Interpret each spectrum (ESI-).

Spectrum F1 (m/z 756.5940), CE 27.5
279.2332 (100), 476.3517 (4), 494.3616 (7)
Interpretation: Likely formula C43H84NO7P ([M-H]-, ion C43H83NO7P-). RT = 924 s.
Peak assignments: 494.3616 C25H53NO6P- | 279.2332 C18H31O2-

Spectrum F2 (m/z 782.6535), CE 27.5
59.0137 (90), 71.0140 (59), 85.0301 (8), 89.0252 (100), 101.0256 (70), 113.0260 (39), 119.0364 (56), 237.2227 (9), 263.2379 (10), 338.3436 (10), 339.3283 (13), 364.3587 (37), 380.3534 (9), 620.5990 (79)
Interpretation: Lipid HexCer 40:1;O2 (C46H89NO8, [M-H]-); chains and positions are not fixed. RT = 927 s.
Peak assignments: 620.5990 C40H78NO3- | 380.3534 C24H46NO2- | 364.3587 C24H46NO- | 339.3283 C22H43O2- | 338.3436 C22H44NO- | 263.2379 C18H31O- | 237.2227 C16H29O- | 119.0364 C4H7O4- | 113.0260 C5H5O3- | 101.0256 C4H5O3- | 89.0252 C3H5O3- | 85.0301 C4H5O2- | 71.0140 C3H3O2- | 59.0137 C2H3O2-

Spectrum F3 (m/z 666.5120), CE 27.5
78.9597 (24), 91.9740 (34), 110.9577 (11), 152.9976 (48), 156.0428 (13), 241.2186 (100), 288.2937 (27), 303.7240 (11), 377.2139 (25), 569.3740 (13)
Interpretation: Unassigned. RT = 935 s

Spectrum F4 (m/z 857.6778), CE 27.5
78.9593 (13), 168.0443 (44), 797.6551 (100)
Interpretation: Lipid SM 42:2;O2 (C47H93N2O6P, [M+HCOO]-); chains and positions are not fixed. RT = 938 s.
Peak assignments: 797.6551 C46H90N2O6P- | 168.0443 C4H11NO4P- | 78.9593 O3P-

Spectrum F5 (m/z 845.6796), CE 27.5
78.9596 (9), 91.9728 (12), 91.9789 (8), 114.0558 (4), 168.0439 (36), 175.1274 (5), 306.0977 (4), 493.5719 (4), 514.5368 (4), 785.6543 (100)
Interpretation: sphingomyelin; SM 41:1;O2; C46H93N2O6P; [M+HCOO]-. Only the total of carbons and double bonds is known. RT = 946 s.
Peak assignments: 785.6543 C45H90N2O6P- | 514.5368 C36H68N- | 168.0439 C4H11NO4P- | 114.0558 C5H8NO2- | 78.9596 O3P-

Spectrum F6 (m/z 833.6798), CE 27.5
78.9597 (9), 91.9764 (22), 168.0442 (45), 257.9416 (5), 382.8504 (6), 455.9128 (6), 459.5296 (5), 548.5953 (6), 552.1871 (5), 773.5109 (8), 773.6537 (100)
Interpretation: sphingomyelin; SM 40:0;O2; C45H93N2O6P; [M+HCOO]-. RT = 946 s.
Peak assignments: 773.6537 C44H90N2O6P- | 168.0442 C4H11NO4P- | 78.9597 O3P-

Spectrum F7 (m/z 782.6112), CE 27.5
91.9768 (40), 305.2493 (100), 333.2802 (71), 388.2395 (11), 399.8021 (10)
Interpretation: Likely formula C45H86NO7P ([M-H]-, ion C45H85NO7P-). RT = 946 s.
Peak assignments: 333.2802 C22H37O2- | 305.2493 C20H33O2-

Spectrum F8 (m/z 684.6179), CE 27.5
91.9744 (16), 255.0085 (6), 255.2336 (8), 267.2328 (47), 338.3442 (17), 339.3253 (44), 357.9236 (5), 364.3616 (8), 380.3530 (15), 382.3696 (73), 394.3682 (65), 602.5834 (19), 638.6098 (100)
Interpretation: The ion is C41H82NO6-. Class: Sphingolipids. RT = 955 s.
Peak assignments: 638.6098 C40H80NO4- | 394.3682 C25H48NO2- | 382.3696 C24H48NO2- | 380.3530 C24H46NO2- | 364.3616 C24H46NO- | 338.3442 C22H44NO- | 267.2328 C17H31O2- | 255.2336 C16H31O2-

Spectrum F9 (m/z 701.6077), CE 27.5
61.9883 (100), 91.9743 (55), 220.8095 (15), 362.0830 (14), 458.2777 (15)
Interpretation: No annotation. RT = 957 s

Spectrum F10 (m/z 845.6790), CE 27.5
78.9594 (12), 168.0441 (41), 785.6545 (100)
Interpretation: Lipid: SM 41:1;O2 (C46H93N2O6P, [M+HCOO]-). RT = 967 s.
Peak assignments: 785.6545 C45H90N2O6P- | 168.0441 C4H11NO4P- | 78.9594 O3P-

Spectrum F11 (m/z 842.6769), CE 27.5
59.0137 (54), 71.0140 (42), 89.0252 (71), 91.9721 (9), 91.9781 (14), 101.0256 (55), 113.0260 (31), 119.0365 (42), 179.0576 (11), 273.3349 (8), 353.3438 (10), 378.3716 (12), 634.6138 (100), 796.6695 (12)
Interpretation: The ion is C48H92NO10-. RT = 970 s.
Peak assignments: 796.6695 C47H90NO8- | 634.6138 C41H80NO3- | 353.3438 C23H45O2- | 179.0576 C6H11O6- | 119.0365 C4H7O4- | 113.0260 C5H5O3- | 101.0256 C4H5O3- | 89.0252 C3H5O3- | 71.0140 C3H3O2- | 59.0137 C2H3O2-

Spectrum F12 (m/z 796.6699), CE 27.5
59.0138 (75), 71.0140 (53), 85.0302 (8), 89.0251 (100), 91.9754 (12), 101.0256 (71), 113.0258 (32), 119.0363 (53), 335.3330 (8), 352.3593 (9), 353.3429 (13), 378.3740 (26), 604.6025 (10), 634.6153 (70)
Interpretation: Lipid HexCer 41:1;O2 (C47H91NO8, [M-H]-); chains and positions are not fixed. RT = 973 s.
Peak assignments: 634.6153 C41H80NO3- | 604.6025 C40H78NO2- | 378.3740 C25H48NO- | 353.3429 C23H45O2- | 352.3593 C23H46NO- | 335.3330 C23H43O- | 119.0363 C4H7O4- | 113.0258 C5H5O3- | 101.0256 C4H5O3- | 89.0251 C3H5O3- | 85.0302 C4H5O2- | 71.0140 C3H3O2- | 59.0138 C2H3O2-

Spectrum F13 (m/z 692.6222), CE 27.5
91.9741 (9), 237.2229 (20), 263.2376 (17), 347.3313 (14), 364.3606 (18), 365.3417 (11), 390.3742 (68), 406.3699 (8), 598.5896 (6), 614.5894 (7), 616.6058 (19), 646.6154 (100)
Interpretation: The ion is C43H82NO5-. Class: Sphingolipids. RT = 993 s.
Peak assignments: 646.6154 C42H80NO3- | 616.6058 C41H78NO2- | 614.5894 C41H76NO2- | 406.3699 C26H48NO2- | 390.3742 C26H48NO- | 365.3417 C24H45O2- | 364.3606 C24H46NO- | 347.3313 C24H43O- | 263.2376 C18H31O- | 237.2229 C16H29O-

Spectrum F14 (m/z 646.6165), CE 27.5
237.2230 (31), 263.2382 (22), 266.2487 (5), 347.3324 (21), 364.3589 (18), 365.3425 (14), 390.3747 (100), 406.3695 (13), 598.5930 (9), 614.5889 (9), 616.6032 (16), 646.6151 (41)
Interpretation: The ion is C42H80NO3-. RT = 993 s.
Peak assignments: 646.6151 precursor | 616.6032 C41H78NO2- | 614.5889 C41H76NO2- | 598.5930 C41H76NO- | 406.3695 C26H48NO2- | 390.3747 C26H48NO- | 365.3425 C24H45O2- | 364.3589 C24H46NO- | 347.3324 C24H43O- | 266.2487 C17H32NO- | 263.2382 C18H31O- | 237.2230 C16H29O-

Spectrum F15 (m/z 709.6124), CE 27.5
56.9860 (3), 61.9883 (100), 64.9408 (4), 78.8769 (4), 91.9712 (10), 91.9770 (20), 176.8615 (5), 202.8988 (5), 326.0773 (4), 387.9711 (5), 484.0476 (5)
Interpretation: Unassigned. RT = 993 s

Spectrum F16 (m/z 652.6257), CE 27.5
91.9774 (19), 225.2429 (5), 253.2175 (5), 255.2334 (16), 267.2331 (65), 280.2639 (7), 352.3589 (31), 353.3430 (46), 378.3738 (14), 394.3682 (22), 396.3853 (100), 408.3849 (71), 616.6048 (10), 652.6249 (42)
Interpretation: The ion is C41H82NO4-. RT = 1000 s.
Peak assignments: 652.6249 precursor | 616.6048 C41H78NO2- | 408.3849 C26H50NO2- | 396.3853 C25H50NO2- | 394.3682 C25H48NO2- | 378.3738 C25H48NO- | 353.3430 C23H45O2- | 352.3589 C23H46NO- | 280.2639 C18H34NO- | 267.2331 C17H31O2- | 255.2334 C16H31O2- | 253.2175 C16H29O2-

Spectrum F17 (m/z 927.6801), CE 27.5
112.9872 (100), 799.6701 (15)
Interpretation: The ion is C49H97N2NaO10P-. Another ion of the same compound would help confirm this. RT = 1003 s

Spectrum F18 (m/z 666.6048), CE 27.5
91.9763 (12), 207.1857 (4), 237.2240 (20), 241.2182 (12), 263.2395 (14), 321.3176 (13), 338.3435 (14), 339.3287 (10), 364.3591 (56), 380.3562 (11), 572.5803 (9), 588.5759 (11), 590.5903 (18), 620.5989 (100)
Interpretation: The ion is C41H80NO5-. Class: Sphingolipids. RT = 1004 s.
Peak assignments: 620.5989 C40H78NO3- | 590.5903 C39H76NO2- | 588.5759 C39H74NO2- | 572.5803 C39H74NO- | 380.3562 C24H46NO2- | 364.3591 C24H46NO- | 339.3287 C22H43O2- | 338.3435 C22H44NO- | 321.3176 C22H41O- | 263.2395 C18H31O- | 241.2182 C15H29O2- | 237.2240 C16H29O-

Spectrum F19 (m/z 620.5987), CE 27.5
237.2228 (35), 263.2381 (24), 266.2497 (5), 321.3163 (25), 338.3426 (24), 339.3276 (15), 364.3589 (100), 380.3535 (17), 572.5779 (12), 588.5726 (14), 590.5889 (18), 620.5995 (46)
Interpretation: [M-H]- of C40H79NO3. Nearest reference: Cer 40:1;O2; the fit is partial. Only the total of carbons and double bonds is known. May be an in-source fragment of F18. RT = 1004 s.
Peak assignments: 620.5995 precursor | 590.5889 C39H76NO2- | 588.5726 C39H74NO2- | 572.5779 C39H74NO- | 380.3535 C24H46NO2- | 364.3589 C24H46NO- | 339.3276 C22H43O2- | 338.3426 C22H44NO- | 321.3163 C22H41O- | 263.2381 C18H31O- | 237.2228 C16H29O-

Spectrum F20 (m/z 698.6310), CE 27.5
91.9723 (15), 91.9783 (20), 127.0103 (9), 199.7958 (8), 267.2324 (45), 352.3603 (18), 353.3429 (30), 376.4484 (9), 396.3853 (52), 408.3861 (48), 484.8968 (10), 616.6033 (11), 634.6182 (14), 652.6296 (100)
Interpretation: The ion is C42H84NO6-. RT = 1004 s.
Peak assignments: 652.6296 C41H82NO4- | 634.6182 C41H80NO3- | 616.6033 C41H78NO2- | 408.3861 C26H50NO2- | 396.3853 C25H50NO2- | 353.3429 C23H45O2- | 352.3603 C23H46NO- | 267.2324 C17H31O2-

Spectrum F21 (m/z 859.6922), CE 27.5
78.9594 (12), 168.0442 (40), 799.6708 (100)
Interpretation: sphingomyelin; SM 42:1;O2; C47H95N2O6P; [M+HCOO]-. RT = 1010 s.
Peak assignments: 799.6708 C46H92N2O6P- | 168.0442 C4H11NO4P- | 78.9594 O3P-

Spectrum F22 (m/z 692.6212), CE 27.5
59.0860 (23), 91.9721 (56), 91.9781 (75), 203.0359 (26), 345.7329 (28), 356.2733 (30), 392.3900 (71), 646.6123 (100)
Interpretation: The ion is C43H82NO5-. RT = 1017 s.
Peak assignments: 646.6123 C42H80NO3- | 392.3900 C26H50NO- | 356.2733 C24H36O2-• | 59.0860 C4H11-

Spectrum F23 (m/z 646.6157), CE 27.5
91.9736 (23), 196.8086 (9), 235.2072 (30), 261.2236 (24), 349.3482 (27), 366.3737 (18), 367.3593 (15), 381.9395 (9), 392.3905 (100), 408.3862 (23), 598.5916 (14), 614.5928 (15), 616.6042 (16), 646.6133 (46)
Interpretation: The ion is C42H80NO3-. RT = 1017 s.
Peak assignments: 646.6133 precursor | 616.6042 C41H78NO2- | 614.5928 C41H76NO2- | 598.5916 C41H76NO- | 408.3862 C26H50NO2- | 392.3905 C26H50NO- | 367.3593 C24H47O2- | 366.3737 C24H48NO- | 349.3482 C24H45O- | 261.2236 C18H29O- | 235.2072 C16H27O-

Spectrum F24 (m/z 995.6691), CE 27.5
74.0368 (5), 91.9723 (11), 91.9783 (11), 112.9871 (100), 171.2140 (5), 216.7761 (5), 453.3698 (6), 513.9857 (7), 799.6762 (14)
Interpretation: No annotation. RT = 1022 s

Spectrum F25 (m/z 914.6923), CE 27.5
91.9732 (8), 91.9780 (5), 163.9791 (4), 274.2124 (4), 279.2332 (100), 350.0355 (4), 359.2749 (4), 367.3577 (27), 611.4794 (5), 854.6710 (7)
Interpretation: Likely formula C50H96NO8P ([M+HCOO]-, ion C51H97NO10P-). RT = 1035 s.
Peak assignments: 854.6710 C49H93NO8P- | 367.3577 C24H47O2- | 279.2332 C18H31O2-

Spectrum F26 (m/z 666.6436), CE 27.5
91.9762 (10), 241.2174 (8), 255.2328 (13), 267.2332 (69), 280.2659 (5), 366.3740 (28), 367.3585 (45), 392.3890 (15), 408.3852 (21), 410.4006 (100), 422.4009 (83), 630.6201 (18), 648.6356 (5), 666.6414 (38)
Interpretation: The ion is C42H84NO4-. RT = 1040 s.
Peak assignments: 666.6414 precursor | 648.6356 C42H82NO3- | 630.6201 C42H80NO2- | 422.4009 C27H52NO2- | 410.4006 C26H52NO2- | 408.3852 C26H50NO2- | 392.3890 C26H50NO- | 367.3585 C24H47O2- | 366.3740 C24H48NO- | 280.2659 C18H34NO- | 267.2332 C17H31O2- | 255.2328 C16H31O2- | 241.2174 C15H29O2-

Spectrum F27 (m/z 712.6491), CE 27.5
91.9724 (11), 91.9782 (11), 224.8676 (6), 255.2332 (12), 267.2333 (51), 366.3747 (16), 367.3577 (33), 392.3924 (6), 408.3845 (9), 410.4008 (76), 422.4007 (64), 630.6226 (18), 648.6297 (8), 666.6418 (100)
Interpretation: The ion is C43H86NO6-. RT = 1040 s.
Peak assignments: 666.6418 C42H84NO4- | 648.6297 C42H82NO3- | 630.6226 C42H80NO2- | 422.4007 C27H52NO2- | 410.4008 C26H52NO2- | 408.3845 C26H50NO2- | 392.3924 C26H50NO- | 367.3577 C24H47O2- | 366.3747 C24H48NO- | 267.2333 C17H31O2- | 255.2332 C16H31O2-

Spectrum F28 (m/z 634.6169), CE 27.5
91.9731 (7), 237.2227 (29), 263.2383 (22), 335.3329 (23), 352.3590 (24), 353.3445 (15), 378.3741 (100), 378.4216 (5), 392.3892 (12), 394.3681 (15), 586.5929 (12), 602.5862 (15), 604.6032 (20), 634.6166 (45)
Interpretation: Likely formula C41H81NO3 ([M-H]-, ion C41H80NO3-). RT = 1045 s.
Peak assignments: 634.6166 precursor | 604.6032 C40H78NO2- | 602.5862 C40H76NO2- | 586.5929 C40H76NO- | 394.3681 C25H48NO2- | 392.3892 C26H50NO- | 378.3741 C25H48NO- | 353.3445 C23H45O2- | 352.3590 C23H46NO- | 335.3329 C23H43O- | 263.2383 C18H31O- | 237.2227 C16H29O-

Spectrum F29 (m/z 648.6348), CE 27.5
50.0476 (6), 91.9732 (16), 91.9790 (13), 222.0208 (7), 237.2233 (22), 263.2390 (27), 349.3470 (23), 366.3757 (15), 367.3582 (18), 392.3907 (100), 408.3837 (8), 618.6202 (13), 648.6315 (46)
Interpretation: Tentative: Cer 42:1;O2 (C42H83NO3, [M-H]-). RT = 1063 s.
Peak assignments: 648.6315 precursor | 408.3837 C26H50NO2- | 392.3907 C26H50NO- | 367.3582 C24H47O2- | 366.3757 C24H48NO- | 349.3470 C24H45O- | 263.2390 C18H31O- | 237.2233 C16H29O-

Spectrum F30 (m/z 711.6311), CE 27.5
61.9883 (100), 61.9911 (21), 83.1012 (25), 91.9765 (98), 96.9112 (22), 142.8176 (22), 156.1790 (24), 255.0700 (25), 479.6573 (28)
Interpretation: No annotation. RT = 1063 s

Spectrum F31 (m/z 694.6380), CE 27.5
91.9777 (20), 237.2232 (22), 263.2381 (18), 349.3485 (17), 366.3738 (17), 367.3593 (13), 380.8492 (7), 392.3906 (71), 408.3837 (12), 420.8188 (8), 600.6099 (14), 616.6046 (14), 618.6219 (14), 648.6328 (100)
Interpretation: The ion is C43H84NO5-. RT = 1085 s.
Peak assignments: 648.6328 C42H82NO3- | 618.6219 C41H80NO2- | 616.6046 C41H78NO2- | 600.6099 C41H78NO- | 408.3837 C26H50NO2- | 392.3906 C26H50NO- | 367.3593 C24H47O2- | 366.3738 C24H48NO- | 349.3485 C24H45O- | 263.2381 C18H31O- | 237.2232 C16H29O-

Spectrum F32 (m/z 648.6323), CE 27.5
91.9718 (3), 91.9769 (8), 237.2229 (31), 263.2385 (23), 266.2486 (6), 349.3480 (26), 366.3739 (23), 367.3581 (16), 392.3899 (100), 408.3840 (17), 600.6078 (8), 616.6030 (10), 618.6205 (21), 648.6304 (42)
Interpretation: [M-H]- of C42H83NO3. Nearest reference: Cer 42:1;O2; the fit is partial. Co-elutes with F31, which gives this ion as a fragment: possibly formed in the source. RT = 1085 s.
Peak assignments: 648.6304 precursor | 616.6030 C41H78NO2- | 408.3840 C26H50NO2- | 392.3899 C26H50NO- | 367.3581 C24H47O2- | 366.3739 C24H48NO- | 349.3480 C24H45O- | 266.2486 C17H32NO- | 263.2385 C18H31O- | 237.2229 C16H29O-

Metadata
Source: Mus musculus
MS platform: Thermo Q Exactive Orbitrap
Material: blood plasma
Treatment: vehicle
Medium: high-fat diet
This injection: chromatography: Reversed phase; Thermo Acclaim C30 (150 x 2.1mm,3um); sample source: Plasma; diet: HFD
Title: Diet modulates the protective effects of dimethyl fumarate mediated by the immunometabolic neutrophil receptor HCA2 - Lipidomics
